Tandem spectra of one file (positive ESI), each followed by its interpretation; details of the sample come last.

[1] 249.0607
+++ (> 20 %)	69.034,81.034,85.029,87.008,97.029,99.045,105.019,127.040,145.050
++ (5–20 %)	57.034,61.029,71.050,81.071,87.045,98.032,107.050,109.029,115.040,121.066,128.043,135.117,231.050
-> Ion formula C9H13O8+; adduct and structure open. Eluted at 6.6 min.
Peak formulas, by exact mass: 57.034 = C3H5O+; 61.029 = C2H5O2+; 69.034 = C4H5O+; 71.050 = C4H7O+; 81.034 = C5H5O+; 81.071 = C6H9+; 85.029 = C4H5O2+; 87.008 = C3H3O3+; 87.045 = C4H7O2+; 97.029 = C5H5O2+; 99.045 = C5H7O2+; 105.019 = C3H5O4+; 107.050 = C7H7O+; 109.029 = C6H5O2+; 115.040 = C5H7O3+; 127.040 = C6H7O3+; 145.050 = C6H9O4+; 231.050 = C9H11O7+ (H2O lost)

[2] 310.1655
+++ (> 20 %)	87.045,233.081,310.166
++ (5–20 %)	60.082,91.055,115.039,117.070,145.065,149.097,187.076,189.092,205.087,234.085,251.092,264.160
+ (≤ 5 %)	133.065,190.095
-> Ion formula C16H24NO5+; adduct and structure open. Eluted at 6.7 min.
Peak formulas, by exact mass: 60.082 = C3H10N+; 87.045 = C4H7O2+; 91.055 = C7H7+; 115.039 = C5H7O3+; 117.070 = C9H9+; 133.065 = C9H9O+; 145.065 = C10H9O+; 149.097 = C10H13O+; 189.092 = C12H13O2+; 205.087 = C12H13O3+; 233.081 = C13H13O4+ (C3H11NO lost); 251.092 = C13H15O5+ (C3H9N lost); 264.160 = C15H22NO3+ (CH2O2 lost); 310.166 = C16H24NO5+ precursor

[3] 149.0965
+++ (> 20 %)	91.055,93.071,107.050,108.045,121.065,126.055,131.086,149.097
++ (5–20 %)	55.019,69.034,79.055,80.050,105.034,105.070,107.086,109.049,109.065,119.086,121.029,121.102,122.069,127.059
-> Ion formula C10H13O+; adduct and structure open. Eluted at 6.7 min.
Peak formulas, by exact mass: 55.019 = C3H3O+ (C7H10 lost); 69.034 = C4H5O+ (C6H8 lost); 79.055 = C6H7+ (C4H6O lost); 91.055 = C7H7+ (C3H6O lost); 93.071 = C7H9+ (C3H4O lost); 105.034 = C7H5O+ (C3H8 lost); 105.070 = C8H9+ (C2H4O lost); 107.050 = C7H7O+ (C3H6 lost); 107.086 = C8H11+ (C2H2O lost); 109.065 = C7H9O+ (C3H4 lost); 119.086 = C9H11+ (CH2O lost); 121.065 = C8H9O+ (C2H4 lost); 121.102 = C9H13+ (CO lost); 131.086 = C10H11+ (H2O lost); 149.097 = C10H13O+ precursor

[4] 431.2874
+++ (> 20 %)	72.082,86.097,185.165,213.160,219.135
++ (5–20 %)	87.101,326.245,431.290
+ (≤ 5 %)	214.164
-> C20H39N4O6+; most likely C20H38N4O6 as [M+H]+. No structure assigned. Class: Polypeptides. Eluted at 6.7 min.
Peak formulas, by exact mass: 72.082 = C4H10N+; 86.097 = C5H12N+; 185.165 = C10H21N2O+; 213.160 = C11H21N2O2+; 219.135 = C9H19N2O4+; 326.245 = C17H32N3O3+; 431.290 = C20H39N4O6+ precursor

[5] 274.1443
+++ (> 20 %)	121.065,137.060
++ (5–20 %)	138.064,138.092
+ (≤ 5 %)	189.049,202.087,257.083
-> C16H20NO3+; most likely C16H19NO3 as [M+H]+. No structure assigned. Eluted at 6.7 min.
Peak formulas, by exact mass: 121.065 = C8H9O+; 137.060 = C8H9O2+; 138.092 = C8H12NO+; 202.087 = C12H12NO2+ (C4H8O lost)

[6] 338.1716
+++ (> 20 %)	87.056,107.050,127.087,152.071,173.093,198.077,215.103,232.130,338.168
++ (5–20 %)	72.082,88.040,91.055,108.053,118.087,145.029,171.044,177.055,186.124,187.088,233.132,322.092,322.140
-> C16H24N3O5+; most likely C16H23N3O5 as [M+H]+. No structure assigned. Class: Carboxylic acids and derivatives. Eluted at 6.7 min.
Peak formulas, by exact mass: 72.082 = C4H10N+; 87.056 = C3H7N2O+; 88.040 = C3H6NO2+; 91.055 = C7H7+; 107.050 = C7H7O+; 118.087 = C5H12NO2+; 127.087 = C6H11N2O+; 145.029 = C9H5O2+; 152.071 = C8H10NO2+; 171.044 = C11H7O2+; 173.093 = C7H13N2O3+; 177.055 = C10H9O3+; 186.124 = C8H16N3O2+; 187.088 = C11H11N2O+; 198.077 = C9H12NO4+; 215.103 = C9H15N2O4+; 232.130 = C9H18N3O4+

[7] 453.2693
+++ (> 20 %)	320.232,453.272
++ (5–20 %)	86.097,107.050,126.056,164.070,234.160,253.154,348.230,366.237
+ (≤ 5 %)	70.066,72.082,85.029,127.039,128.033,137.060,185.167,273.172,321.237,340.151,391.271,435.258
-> C20H38N4NaO6+; most likely C20H38N4O6 as [M+Na]+. No structure assigned. Class: Polypeptides. Another ion of the same compound would help confirm this. Eluted at 6.7 min.
Peak formulas, by exact mass: 70.066 = C4H8N+; 72.082 = C4H10N+; 85.029 = C4H5O2+; 86.097 = C5H12N+; 107.050 = C7H7O+; 126.056 = C6H8NO2+; 127.039 = C6H7O3+; 128.033 = C3H7NNaO3+; 137.060 = C8H9O2+; 164.070 = C7H11NNaO2+; 185.167 = C10H21N2O+; 234.160 = C11H21N3NaO+; 253.154 = C11H22N2NaO3+; 273.172 = C14H25O5+; 320.232 = C16H31N3NaO2+; 348.230 = C19H30N3O3+; 391.271 = C19H36N4NaO3+ (CH2O3 lost); 453.272 = C20H38N4NaO6+ precursor

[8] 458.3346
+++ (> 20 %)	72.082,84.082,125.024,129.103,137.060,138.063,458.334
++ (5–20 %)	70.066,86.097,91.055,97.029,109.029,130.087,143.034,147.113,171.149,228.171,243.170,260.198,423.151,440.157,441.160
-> C22H44N5O5+; most likely C22H43N5O5 as [M+H]+. No structure assigned. Eluted at 6.7 min.
Peak formulas, by exact mass: 70.066 = C4H8N+; 72.082 = C4H10N+; 84.082 = C5H10N+; 86.097 = C5H12N+; 91.055 = C7H7+; 97.029 = C5H5O2+; 109.029 = C6H5O2+; 125.024 = C6H5O3+; 129.103 = C6H13N2O+; 130.087 = C6H12NO2+; 137.060 = C8H9O2+; 143.034 = C6H7O4+; 147.113 = C6H15N2O2+; 171.149 = C9H19N2O+; 228.171 = C11H22N3O2+; 260.198 = C12H26N3O3+; 458.334 = C22H44N5O5+ precursor

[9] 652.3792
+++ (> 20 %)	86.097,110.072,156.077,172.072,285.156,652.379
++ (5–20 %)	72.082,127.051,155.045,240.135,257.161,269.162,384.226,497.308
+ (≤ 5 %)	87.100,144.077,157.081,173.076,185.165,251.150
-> C29H50N9O8+; most likely C29H49N9O8 as [M+H]+. No structure assigned. Eluted at 6.7 min.
Peak formulas, by exact mass: 72.082 = C4H10N+; 86.097 = C5H12N+; 110.072 = C5H8N3+; 127.051 = C5H7N2O2+; 144.077 = C5H10N3O2+; 155.045 = C6H7N2O3+; 156.077 = C6H10N3O2+; 172.072 = C6H10N3O3+; 240.135 = C11H18N3O3+; 251.150 = C11H23O6+; 257.161 = C9H19N7O2+•; 384.226 = C17H30N5O5+; 497.308 = C18H41N8O8+; 652.379 = C29H50N9O8+ precursor

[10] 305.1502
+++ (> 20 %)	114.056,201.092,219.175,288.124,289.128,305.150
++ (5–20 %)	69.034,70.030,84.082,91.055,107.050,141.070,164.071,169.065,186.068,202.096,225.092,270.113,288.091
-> Ion formula C16H21N2O4+; adduct and structure open. Eluted at 6.7 min.
Peak formulas, by exact mass: 69.034 = C4H5O+; 70.030 = C3H4NO+; 84.082 = C5H10N+; 91.055 = C7H7+; 107.050 = C7H7O+; 114.056 = C5H8NO2+; 141.070 = C11H9+; 164.071 = C9H10NO2+; 169.065 = C12H9O+; 201.092 = C13H13O2+; 225.092 = C15H13O2+ (CH8N2O2 lost); 270.113 = C16H16NO3+ (H2O + NH3 lost); 288.124 = C16H18NO4+ (NH3 lost); 305.150 = C16H21N2O4+ precursor

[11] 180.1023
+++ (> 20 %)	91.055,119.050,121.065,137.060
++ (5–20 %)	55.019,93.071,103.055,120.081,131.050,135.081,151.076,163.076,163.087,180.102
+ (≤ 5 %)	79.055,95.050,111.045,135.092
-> Ion formula C10H14NO2+; adduct and structure open. Eluted at 6.7 min.
Peak formulas, by exact mass: 55.019 = C3H3O+; 79.055 = C6H7+; 91.055 = C7H7+ (C3H7NO2 lost); 93.071 = C7H9+ (C3H5NO2 lost); 95.050 = C6H7O+ (C4H7NO lost); 103.055 = C8H7+ (C2H7NO2 lost); 111.045 = C6H7O2+ (C4H7N lost); 119.050 = C8H7O+ (C2H7NO lost); 120.081 = C8H10N+ (C2H4O2 lost); 121.065 = C8H9O+ (C2H5NO lost); 131.050 = C9H7O+ (CH7NO lost); 135.081 = C9H11O+ (CH3NO lost); 137.060 = C8H9O2+ (C2H5N lost); 151.076 = C9H11O2+ (CH3N lost); 163.076 = C10H11O2+ (NH3 lost); 180.102 = C10H14NO2+ precursor

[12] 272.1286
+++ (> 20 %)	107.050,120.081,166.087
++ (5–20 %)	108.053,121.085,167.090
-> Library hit: O=C(O)C(Cc1ccccc1)NCc1ccccc1O; C16H17NO3; [M+H]+. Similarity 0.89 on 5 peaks. Eluted at 6.7 min.
Peak formulas, by exact mass: 107.050 = C7H7O+ from *Cc1ccccc1O; 120.081 = C8H10N+ phenylalanine immonium; 166.087 = C9H12NO2+ from *NC(Cc1ccccc1)C(=O)O

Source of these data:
Sample origin: Cyrtopodium glutiniferum
Acquired on: Q Exactive Plus
Study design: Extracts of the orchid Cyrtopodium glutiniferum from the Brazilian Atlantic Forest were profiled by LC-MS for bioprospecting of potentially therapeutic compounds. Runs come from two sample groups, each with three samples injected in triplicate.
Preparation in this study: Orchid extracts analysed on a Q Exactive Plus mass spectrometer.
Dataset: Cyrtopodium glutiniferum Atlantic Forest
